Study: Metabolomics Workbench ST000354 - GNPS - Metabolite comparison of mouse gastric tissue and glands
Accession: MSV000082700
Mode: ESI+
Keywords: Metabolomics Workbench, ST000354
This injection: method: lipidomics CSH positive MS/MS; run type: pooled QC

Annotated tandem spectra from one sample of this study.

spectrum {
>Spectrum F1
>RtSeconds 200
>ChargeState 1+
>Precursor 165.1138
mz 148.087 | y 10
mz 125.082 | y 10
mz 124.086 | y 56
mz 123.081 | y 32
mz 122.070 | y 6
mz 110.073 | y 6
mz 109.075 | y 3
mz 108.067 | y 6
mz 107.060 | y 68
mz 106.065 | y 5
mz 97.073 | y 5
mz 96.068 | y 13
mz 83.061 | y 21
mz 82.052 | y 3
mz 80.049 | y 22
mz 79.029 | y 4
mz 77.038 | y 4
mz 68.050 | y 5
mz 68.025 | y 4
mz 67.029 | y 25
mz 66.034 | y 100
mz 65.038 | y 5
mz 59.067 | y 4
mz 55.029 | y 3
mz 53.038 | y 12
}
Ion formula C8H13N4+; adduct and structure open.
Peaks:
- m/z 53.038 C4H5+
- m/z 65.038 C5H5+
- m/z 66.034 C4H4N+ (C4H9N3 lost)
- m/z 67.029 C3H3N2+ (C5H10N2 lost)
- m/z 68.050 C4H6N+ (C4H7N3 lost)
- m/z 77.038 C6H5+ (C2H8N4 lost)
- m/z 80.049 C5H6N+ (C3H7N3 lost)
- m/z 83.061 C4H7N2+ (C4H6N2 lost)
- m/z 106.065 C7H8N+ (CH5N3 lost)
- m/z 107.060 C6H7N2+ (C2H6N2 lost)
- m/z 124.086 C6H10N3+ (C2H3N lost)
- m/z 125.082 C5H9N4+ (C3H4 lost)
- m/z 148.087 C8H10N3+ (NH3 lost)

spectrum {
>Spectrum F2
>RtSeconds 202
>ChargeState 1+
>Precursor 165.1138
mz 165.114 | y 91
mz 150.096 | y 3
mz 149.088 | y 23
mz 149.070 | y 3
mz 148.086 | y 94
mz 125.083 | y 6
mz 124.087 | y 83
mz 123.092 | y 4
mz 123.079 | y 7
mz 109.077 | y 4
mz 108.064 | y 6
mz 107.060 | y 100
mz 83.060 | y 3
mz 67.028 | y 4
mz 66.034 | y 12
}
Ion formula C8H13N4+; adduct and structure open.
Peaks:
- m/z 66.034 C4H4N+ (C4H9N3 lost)
- m/z 67.028 C3H3N2+ (C5H10N2 lost)
- m/z 107.060 C6H7N2+ (C2H6N2 lost)
- m/z 109.077 C6H9N2+ (C2H4N2 lost)
- m/z 124.087 C6H10N3+ (C2H3N lost)
- m/z 148.086 C8H10N3+ (NH3 lost)
- m/z 165.114 precursor

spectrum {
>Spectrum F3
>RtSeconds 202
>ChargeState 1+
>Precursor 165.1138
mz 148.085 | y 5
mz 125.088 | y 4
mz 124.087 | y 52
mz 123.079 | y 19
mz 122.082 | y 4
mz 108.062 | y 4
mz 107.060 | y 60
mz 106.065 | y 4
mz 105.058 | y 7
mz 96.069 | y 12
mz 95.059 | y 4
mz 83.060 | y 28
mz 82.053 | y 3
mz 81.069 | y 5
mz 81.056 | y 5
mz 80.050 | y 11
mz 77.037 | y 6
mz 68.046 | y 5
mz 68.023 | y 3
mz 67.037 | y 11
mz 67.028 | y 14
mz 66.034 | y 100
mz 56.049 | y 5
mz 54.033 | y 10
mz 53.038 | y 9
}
Ion formula C8H13N4+; adduct and structure open.
Peaks:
- m/z 53.038 C4H5+
- m/z 54.033 C3H4N+
- m/z 56.049 C3H6N+
- m/z 66.034 C4H4N+ (C4H9N3 lost)
- m/z 67.028 C3H3N2+ (C5H10N2 lost)
- m/z 80.050 C5H6N+ (C3H7N3 lost)
- m/z 81.069 C6H9+ (C2H4N4 lost)
- m/z 83.060 C4H7N2+ (C4H6N2 lost)
- m/z 106.065 C7H8N+ (CH5N3 lost)
- m/z 107.060 C6H7N2+ (C2H6N2 lost)
- m/z 123.079 C6H9N3+•
- m/z 124.087 C6H10N3+ (C2H3N lost)

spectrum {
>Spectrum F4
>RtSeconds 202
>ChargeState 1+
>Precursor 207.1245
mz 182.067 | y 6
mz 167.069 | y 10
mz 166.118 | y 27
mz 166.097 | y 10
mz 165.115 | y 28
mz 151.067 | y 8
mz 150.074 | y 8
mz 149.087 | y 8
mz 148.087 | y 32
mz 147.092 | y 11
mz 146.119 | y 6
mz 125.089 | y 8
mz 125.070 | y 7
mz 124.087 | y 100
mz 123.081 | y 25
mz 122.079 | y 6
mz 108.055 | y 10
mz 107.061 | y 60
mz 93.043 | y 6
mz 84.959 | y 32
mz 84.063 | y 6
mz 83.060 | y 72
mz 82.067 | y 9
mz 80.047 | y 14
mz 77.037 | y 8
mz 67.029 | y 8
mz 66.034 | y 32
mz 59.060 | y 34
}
Ion formula C10H15N4O+; adduct and structure open.
Peaks:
- m/z 59.060 C2H7N2+
- m/z 66.034 C4H4N+
- m/z 67.029 C3H3N2+
- m/z 77.037 C6H5+
- m/z 83.060 C4H7N2+
- m/z 107.061 C6H7N2+
- m/z 108.055 C5H6N3+ (C5H9NO lost)
- m/z 123.081 C8H11O+ (C2H4N4 lost)
- m/z 124.087 C6H10N3+ (C4H5NO lost)
- m/z 125.070 C6H9N2O+ (C4H6N2 lost)
- m/z 147.092 C9H11N2+ (CH4N2O lost)
- m/z 148.087 C8H10N3+ (C2H5NO lost)
- m/z 166.097 C8H12N3O+ (C2H3N lost)

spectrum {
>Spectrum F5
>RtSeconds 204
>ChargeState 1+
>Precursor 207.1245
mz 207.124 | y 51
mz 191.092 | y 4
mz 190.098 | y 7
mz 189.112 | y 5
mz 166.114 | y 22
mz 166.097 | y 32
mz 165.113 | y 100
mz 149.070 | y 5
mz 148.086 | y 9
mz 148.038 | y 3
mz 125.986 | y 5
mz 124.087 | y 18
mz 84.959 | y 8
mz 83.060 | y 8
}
Ion formula C10H15N4O+; adduct and structure open.
Peaks:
- m/z 83.060 C4H7N2+
- m/z 124.087 C6H10N3+ (C4H5NO lost)
- m/z 148.086 C8H10N3+ (C2H5NO lost)
- m/z 165.113 C8H13N4+ (C2H2O lost)
- m/z 166.097 C8H12N3O+ (C2H3N lost)
- m/z 189.112 C10H13N4+ (H2O lost)
- m/z 190.098 C10H12N3O+ (NH3 lost)
- m/z 207.124 precursor

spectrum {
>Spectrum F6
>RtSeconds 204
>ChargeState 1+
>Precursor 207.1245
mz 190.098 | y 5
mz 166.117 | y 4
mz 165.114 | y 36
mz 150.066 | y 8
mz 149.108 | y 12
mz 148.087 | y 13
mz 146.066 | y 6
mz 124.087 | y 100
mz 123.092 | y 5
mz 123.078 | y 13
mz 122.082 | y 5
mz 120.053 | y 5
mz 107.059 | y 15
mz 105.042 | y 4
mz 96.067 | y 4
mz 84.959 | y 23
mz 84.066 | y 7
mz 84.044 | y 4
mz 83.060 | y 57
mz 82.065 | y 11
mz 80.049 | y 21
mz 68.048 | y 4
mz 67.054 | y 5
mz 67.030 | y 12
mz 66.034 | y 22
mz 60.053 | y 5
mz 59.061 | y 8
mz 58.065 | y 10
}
Ion formula C10H15N4O+; adduct and structure open.
Peaks:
- m/z 58.065 C3H8N+
- m/z 59.061 C2H7N2+
- m/z 66.034 C4H4N+
- m/z 67.030 C3H3N2+
- m/z 67.054 C5H7+
- m/z 80.049 C5H6N+
- m/z 82.065 C5H8N+
- m/z 83.060 C4H7N2+
- m/z 84.044 C4H6NO+
- m/z 123.078 C6H9N3+•
- m/z 123.092 C7H11N2+ (C3H4N2O lost)
- m/z 124.087 C6H10N3+ (C4H5NO lost)
- m/z 148.087 C8H10N3+ (C2H5NO lost)
- m/z 149.108 C9H13N2+ (CH2N2O lost)
- m/z 150.066 C7H8N3O+ (C3H7N lost)
- m/z 190.098 C10H12N3O+ (NH3 lost)

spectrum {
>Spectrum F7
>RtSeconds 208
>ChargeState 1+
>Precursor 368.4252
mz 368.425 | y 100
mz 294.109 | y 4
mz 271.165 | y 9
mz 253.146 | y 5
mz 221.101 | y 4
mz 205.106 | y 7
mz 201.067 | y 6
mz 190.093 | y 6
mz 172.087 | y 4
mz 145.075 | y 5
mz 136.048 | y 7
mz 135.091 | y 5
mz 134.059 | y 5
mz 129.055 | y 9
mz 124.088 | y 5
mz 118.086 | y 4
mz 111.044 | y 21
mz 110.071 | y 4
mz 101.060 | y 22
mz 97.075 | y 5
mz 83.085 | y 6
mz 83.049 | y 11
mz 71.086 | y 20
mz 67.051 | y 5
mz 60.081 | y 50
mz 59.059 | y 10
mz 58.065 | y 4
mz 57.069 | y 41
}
Ion formula C25H54N+; adduct and structure open.
Peaks:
- m/z 57.069 C4H9+
- m/z 58.065 C3H8N+
- m/z 60.081 C3H10N+
- m/z 71.086 C5H11+
- m/z 83.085 C6H11+
- m/z 368.425 precursor
Candidates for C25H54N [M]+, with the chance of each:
- docosyl(trimethyl)azanium, CCCCCCCCCCCCCCCCCCCCCC[N+](C)(C)C: 0.34
- methyltrioctylammonium, CCCCCCCC[N+](C)(CCCCCCCC)CCCCCCCC: 0.03
- other: 0.63

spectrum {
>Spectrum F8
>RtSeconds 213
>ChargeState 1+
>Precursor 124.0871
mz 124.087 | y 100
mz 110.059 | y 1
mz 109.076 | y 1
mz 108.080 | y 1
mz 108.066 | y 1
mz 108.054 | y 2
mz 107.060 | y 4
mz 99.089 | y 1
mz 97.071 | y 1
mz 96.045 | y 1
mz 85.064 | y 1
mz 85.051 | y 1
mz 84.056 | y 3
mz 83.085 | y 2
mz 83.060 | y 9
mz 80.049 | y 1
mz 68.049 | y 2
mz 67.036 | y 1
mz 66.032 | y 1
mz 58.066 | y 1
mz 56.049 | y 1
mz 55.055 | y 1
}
Ion formula C6H10N3+; adduct and structure open.
Peaks:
- m/z 55.055 C4H7+ (C2H3N3 lost)
- m/z 56.049 C3H6N+ (C3H4N2 lost)
- m/z 58.066 C3H8N+ (C3H2N2 lost)
- m/z 68.049 C4H6N+ (C2H4N2 lost)
- m/z 80.049 C5H6N+ (CH4N2 lost)
- m/z 83.060 C4H7N2+ (C2H3N lost)
- m/z 84.056 C3H6N3+ (C3H4 lost)
- m/z 107.060 C6H7N2+ (NH3 lost)
- m/z 124.087 precursor

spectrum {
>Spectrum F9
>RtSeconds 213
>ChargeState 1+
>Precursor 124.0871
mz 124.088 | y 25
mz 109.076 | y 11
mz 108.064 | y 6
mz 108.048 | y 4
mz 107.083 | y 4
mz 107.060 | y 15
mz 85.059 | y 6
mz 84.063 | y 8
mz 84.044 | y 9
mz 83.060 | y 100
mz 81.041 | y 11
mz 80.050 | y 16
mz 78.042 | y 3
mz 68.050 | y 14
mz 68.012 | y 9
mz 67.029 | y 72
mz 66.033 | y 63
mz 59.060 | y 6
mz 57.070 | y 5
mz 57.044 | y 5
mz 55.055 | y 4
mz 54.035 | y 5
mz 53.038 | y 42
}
Ion formula C6H10N3+; adduct and structure open.
Peaks:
- m/z 53.038 C4H5+ (C2H5N3 lost)
- m/z 57.044 C2H5N2+ (C4H5N lost)
- m/z 57.070 C4H9+ (C2HN3 lost)
- m/z 59.060 C2H7N2+ (C4H3N lost)
- m/z 66.033 C4H4N+ (C2H6N2 lost)
- m/z 67.029 C3H3N2+ (C3H7N lost)
- m/z 68.050 C4H6N+ (C2H4N2 lost)
- m/z 80.050 C5H6N+ (CH4N2 lost)
- m/z 83.060 C4H7N2+ (C2H3N lost)
- m/z 107.060 C6H7N2+ (NH3 lost)
- m/z 124.088 precursor

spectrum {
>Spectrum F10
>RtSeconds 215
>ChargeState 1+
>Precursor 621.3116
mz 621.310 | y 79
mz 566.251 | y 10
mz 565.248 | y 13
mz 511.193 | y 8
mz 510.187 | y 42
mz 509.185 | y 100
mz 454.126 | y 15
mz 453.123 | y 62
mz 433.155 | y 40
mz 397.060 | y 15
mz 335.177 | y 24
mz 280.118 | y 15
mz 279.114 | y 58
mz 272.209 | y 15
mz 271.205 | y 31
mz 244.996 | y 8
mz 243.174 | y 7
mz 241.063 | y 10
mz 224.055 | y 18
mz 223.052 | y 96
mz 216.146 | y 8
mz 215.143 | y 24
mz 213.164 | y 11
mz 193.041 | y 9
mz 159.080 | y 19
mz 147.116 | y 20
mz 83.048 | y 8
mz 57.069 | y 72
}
C33H51O7P2+; most likely C33H50O7P2 as [M+H]+. No structure assigned.
Peaks:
- m/z 57.069 C4H9+
- m/z 83.048 C5H7O+
- m/z 147.116 C11H15+
- m/z 159.080 C11H11O+
- m/z 213.164 C16H21+
- m/z 215.143 C15H19O+
- m/z 223.052 C11H12O3P+
- m/z 243.174 C17H23O+
- m/z 271.205 C19H27O+
- m/z 279.114 C15H20O3P+
- m/z 335.177 C19H28O3P+
- m/z 397.060 C17H19O7P2+
- m/z 433.155 C19H31O7P2+
- m/z 453.123 C21H27O7P2+
- m/z 509.185 C25H35O7P2+
- m/z 565.248 C29H43O7P2+ (C4H8 lost)
- m/z 621.310 precursor
Candidates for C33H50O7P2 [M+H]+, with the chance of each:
- CC(C)(C)c1ccc(OP2OCC3(CO2)COP(=O)(Oc2ccc(C(C)(C)C)cc2C(C)(C)C)OC3)c(C(C)(C)C)c1: 0.30
- CC(C)(C)c1ccc(OP2(=O)OCC3(CO2)COP(=O)(c2ccc(C(C)(C)C)cc2C(C)(C)C)OC3)c(C(C)(C)C)c1 (in silico): 0.04
- other: 0.66

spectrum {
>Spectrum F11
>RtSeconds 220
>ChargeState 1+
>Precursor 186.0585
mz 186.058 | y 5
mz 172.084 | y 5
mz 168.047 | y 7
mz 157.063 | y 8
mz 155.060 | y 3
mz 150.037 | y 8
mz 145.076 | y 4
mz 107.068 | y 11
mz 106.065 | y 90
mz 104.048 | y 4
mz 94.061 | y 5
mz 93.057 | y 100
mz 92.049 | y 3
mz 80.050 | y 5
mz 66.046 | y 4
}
C8H12NO2S+; most likely C8H11NO2S as [M+H]+. No structure assigned.
Peaks:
- m/z 80.050 C5H6N+
- m/z 93.057 C6H7N+•
- m/z 106.065 C7H8N+ (CH4O2S lost)
- m/z 150.037 C8H8NS+ (2 H2O lost)
- m/z 168.047 C8H10NOS+ (H2O lost)
- m/z 186.058 precursor

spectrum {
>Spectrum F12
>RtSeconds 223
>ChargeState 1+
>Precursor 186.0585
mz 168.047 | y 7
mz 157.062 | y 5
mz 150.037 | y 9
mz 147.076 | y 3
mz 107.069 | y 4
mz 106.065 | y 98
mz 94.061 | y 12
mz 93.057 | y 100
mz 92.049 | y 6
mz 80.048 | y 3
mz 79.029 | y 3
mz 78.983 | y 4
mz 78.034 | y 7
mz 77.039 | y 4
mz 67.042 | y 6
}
C8H12NO2S+; most likely C8H11NO2S as [M+H]+. No structure assigned.
Peaks:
- m/z 78.034 C5H4N+
- m/z 92.049 C6H6N+ (C2H6O2S lost)
- m/z 93.057 C6H7N+•
- m/z 106.065 C7H8N+ (CH4O2S lost)
- m/z 150.037 C8H8NS+ (2 H2O lost)
- m/z 168.047 C8H10NOS+ (H2O lost)

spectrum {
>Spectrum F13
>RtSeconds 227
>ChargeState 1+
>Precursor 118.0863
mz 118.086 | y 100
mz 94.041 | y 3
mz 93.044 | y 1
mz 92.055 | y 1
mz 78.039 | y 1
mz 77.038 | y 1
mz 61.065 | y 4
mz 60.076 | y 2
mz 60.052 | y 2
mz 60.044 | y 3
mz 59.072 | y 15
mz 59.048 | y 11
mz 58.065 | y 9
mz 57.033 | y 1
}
Ion formula C5H12NO2+; adduct and structure open.
Peaks:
- m/z 57.033 C3H5O+ (C2H7NO lost)
- m/z 58.065 C3H8N+ (C2H4O2 lost)
- m/z 59.048 C3H7O+ (C2H5NO lost)
- m/z 60.044 C2H6NO+ (C3H6O lost)
- m/z 61.065 C3H9O+ (C2H3NO lost)
- m/z 118.086 precursor
Candidates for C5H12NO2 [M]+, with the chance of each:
- methoxycarbonyl(trimethyl)azanium, COC(=O)[N+](C)(C)C: 0.25
- C[N+](C)(C)COC=O (in silico): 0.04
- other: 0.71

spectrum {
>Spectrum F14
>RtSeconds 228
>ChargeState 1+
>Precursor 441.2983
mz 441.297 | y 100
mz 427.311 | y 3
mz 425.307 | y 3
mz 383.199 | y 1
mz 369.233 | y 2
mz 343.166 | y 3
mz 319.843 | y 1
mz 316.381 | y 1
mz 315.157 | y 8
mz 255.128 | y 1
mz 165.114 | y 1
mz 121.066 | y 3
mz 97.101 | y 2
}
No confident match or formula.

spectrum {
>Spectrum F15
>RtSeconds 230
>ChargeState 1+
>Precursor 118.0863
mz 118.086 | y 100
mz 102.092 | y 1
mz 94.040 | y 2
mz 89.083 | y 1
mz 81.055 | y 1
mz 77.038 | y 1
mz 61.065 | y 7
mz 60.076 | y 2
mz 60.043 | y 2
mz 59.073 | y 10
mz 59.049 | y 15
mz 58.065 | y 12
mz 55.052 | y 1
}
Ion formula C5H12NO2+; adduct and structure open.
Peaks:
- m/z 58.065 C3H8N+ (C2H4O2 lost)
- m/z 59.049 C3H7O+ (C2H5NO lost)
- m/z 60.043 C2H6NO+ (C3H6O lost)
- m/z 61.065 C3H9O+ (C2H3NO lost)
- m/z 118.086 precursor
Candidates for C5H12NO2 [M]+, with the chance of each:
- methoxycarbonyl(trimethyl)azanium, COC(=O)[N+](C)(C)C: 0.26
- C[N+](C)(C)COC=O (in silico): 0.04
- other: 0.70

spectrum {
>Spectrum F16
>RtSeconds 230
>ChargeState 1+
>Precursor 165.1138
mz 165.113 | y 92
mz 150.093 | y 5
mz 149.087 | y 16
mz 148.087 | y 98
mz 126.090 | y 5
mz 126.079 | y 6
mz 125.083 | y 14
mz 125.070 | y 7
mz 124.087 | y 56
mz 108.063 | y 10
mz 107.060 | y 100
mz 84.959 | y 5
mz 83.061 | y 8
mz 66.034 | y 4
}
Ion formula C8H13N4+; adduct and structure open.
Peaks:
- m/z 66.034 C4H4N+ (C4H9N3 lost)
- m/z 83.061 C4H7N2+ (C4H6N2 lost)
- m/z 107.060 C6H7N2+ (C2H6N2 lost)
- m/z 124.087 C6H10N3+ (C2H3N lost)
- m/z 148.087 C8H10N3+ (NH3 lost)
- m/z 165.113 precursor

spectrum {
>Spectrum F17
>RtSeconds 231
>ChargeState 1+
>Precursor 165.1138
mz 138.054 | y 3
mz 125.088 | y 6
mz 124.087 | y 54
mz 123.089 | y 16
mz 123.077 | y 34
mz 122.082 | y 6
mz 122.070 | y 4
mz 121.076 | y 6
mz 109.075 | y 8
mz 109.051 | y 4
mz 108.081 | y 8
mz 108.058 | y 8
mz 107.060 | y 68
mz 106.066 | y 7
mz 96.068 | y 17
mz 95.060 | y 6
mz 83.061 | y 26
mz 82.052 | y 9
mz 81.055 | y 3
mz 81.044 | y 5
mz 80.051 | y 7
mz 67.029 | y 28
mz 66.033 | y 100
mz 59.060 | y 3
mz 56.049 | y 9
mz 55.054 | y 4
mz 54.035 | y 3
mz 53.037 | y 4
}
Ion formula C8H13N4+; adduct and structure open.
Peaks:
- m/z 55.054 C4H7+
- m/z 56.049 C3H6N+
- m/z 66.033 C4H4N+ (C4H9N3 lost)
- m/z 67.029 C3H3N2+ (C5H10N2 lost)
- m/z 81.044 C4H5N2+ (C4H8N2 lost)
- m/z 83.061 C4H7N2+ (C4H6N2 lost)
- m/z 95.060 C5H7N2+ (C3H6N2 lost)
- m/z 106.066 C7H8N+ (CH5N3 lost)
- m/z 107.060 C6H7N2+ (C2H6N2 lost)
- m/z 108.081 C7H10N+ (CH3N3 lost)
- m/z 109.051 C4H5N4+ (C4H8 lost)
- m/z 109.075 C6H9N2+ (C2H4N2 lost)
- m/z 121.076 C7H9N2+ (CH4N2 lost)
- m/z 124.087 C6H10N3+ (C2H3N lost)

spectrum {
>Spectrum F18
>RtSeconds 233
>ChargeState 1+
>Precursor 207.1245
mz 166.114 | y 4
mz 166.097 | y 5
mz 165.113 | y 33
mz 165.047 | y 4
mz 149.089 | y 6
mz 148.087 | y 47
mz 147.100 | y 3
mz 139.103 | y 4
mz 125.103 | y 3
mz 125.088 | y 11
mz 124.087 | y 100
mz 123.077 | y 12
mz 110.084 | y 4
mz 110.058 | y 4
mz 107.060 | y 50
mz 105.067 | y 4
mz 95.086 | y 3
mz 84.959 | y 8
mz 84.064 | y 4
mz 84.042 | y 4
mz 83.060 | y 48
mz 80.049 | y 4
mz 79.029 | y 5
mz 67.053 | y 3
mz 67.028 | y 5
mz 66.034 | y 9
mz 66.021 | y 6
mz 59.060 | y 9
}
Ion formula C10H15N4O+; adduct and structure open.
Peaks:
- m/z 59.060 C2H7N2+
- m/z 66.034 C4H4N+
- m/z 67.028 C3H3N2+
- m/z 79.029 C4H3N2+
- m/z 83.060 C4H7N2+
- m/z 107.060 C6H7N2+
- m/z 124.087 C6H10N3+ (C4H5NO lost)
- m/z 148.087 C8H10N3+ (C2H5NO lost)
- m/z 165.113 C8H13N4+ (C2H2O lost)
- m/z 166.097 C8H12N3O+ (C2H3N lost)

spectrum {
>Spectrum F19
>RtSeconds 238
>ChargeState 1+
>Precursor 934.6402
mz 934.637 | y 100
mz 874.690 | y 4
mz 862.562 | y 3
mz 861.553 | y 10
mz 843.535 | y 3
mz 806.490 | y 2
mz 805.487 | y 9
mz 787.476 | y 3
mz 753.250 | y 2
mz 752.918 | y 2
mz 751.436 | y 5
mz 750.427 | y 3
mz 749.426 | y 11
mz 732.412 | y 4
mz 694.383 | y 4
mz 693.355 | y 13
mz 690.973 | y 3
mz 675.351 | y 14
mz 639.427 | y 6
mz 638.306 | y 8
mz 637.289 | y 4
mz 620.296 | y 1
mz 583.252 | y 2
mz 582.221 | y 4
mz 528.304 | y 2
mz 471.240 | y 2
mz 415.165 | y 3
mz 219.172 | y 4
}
Unassigned.

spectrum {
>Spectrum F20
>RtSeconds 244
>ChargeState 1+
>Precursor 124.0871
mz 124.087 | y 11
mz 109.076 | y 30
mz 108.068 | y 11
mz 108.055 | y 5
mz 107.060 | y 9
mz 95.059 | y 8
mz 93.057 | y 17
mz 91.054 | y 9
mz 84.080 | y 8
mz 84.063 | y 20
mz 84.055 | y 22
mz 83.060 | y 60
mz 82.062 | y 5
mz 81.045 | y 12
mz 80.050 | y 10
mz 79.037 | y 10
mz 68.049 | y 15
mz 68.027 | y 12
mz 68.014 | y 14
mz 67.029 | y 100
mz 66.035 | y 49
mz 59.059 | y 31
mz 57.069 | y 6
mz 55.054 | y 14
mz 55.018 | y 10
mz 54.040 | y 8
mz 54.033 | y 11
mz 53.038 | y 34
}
Ion formula C6H10N3+; adduct and structure open. Class: Diazines.
Peaks:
- m/z 53.038 C4H5+ (C2H5N3 lost)
- m/z 54.033 C3H4N+ (C3H6N2 lost)
- m/z 55.054 C4H7+ (C2H3N3 lost)
- m/z 57.069 C4H9+ (C2HN3 lost)
- m/z 59.059 C2H7N2+ (C4H3N lost)
- m/z 66.035 C4H4N+ (C2H6N2 lost)
- m/z 67.029 C3H3N2+ (C3H7N lost)
- m/z 68.049 C4H6N+ (C2H4N2 lost)
- m/z 80.050 C5H6N+ (CH4N2 lost)
- m/z 81.045 C4H5N2+ (C2H5N lost)
- m/z 83.060 C4H7N2+ (C2H3N lost)
- m/z 84.055 C3H6N3+ (C3H4 lost)
- m/z 84.080 C5H10N+ (CN2 lost)
- m/z 107.060 C6H7N2+ (NH3 lost)
- m/z 108.055 C5H6N3+ (CH4 lost)
- m/z 108.068 C6H8N2+•
- m/z 124.087 precursor
